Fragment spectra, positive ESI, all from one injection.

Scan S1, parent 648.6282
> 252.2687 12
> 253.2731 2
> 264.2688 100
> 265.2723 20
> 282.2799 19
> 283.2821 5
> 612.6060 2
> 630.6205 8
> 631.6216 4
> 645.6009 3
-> ceramide; Cer 18:1;O2/24:1; C42H81NO3; [M+H]+. Eluted at 11.7 min.

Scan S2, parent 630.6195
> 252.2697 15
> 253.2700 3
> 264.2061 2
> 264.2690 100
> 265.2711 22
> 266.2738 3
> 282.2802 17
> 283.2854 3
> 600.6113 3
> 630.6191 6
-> Level 3: Cer 18:1;O2/24:1 | C42H81NO3 | [M+H-H2O]+. Eluted at 11.8 min.

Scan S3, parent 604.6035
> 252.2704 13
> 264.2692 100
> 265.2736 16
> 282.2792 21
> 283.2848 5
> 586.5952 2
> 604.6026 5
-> Fragments are those of a ceramide. Mass fits Cer 18:1;O2/22:0, C40H79NO3, as [M+H-H2O]+. Eluted at 11.8 min.

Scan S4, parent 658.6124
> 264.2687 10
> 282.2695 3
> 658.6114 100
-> [M+Na]+ of Cer 41:1;O2, C41H81NO3. Another ion of the same compound would help confirm this. Eluted at 12.8 min.

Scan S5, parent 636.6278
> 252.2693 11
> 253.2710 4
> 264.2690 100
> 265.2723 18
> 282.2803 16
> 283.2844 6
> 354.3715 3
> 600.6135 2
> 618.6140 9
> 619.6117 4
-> Level 3: Cer 18:1;O2/23:0 | C41H81NO3 | [M+H]+. Eluted at 12.8 min.

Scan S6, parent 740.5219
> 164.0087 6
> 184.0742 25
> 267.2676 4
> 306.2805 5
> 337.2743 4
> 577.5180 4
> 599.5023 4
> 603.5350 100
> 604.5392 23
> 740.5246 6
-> [M+Na]+ of PE 34:1, C39H76NO8P. Another ion of the same compound would help confirm this. Eluted at 13.0 min.

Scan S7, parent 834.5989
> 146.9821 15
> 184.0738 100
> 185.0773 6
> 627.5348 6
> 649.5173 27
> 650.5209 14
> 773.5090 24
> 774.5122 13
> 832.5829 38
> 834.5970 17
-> [M+H]+ of PC 40:6, C48H84NO8P. Eluted at 13.1 min.

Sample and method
MS platform: maXis
Study design: Global FoodOmics study of food samples including chocolate, tea, egg, dairy and others from a plate of fermented or ethanol-extracted foods. Runs are different food items analysed by LC-MS/MS, plus solvent blanks and standards. The design is a survey of food types rather than a treatment comparison.
Run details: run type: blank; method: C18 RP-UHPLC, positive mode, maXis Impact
Dataset: GFOP - Food - Plate6 chocolate tea egg
Accession: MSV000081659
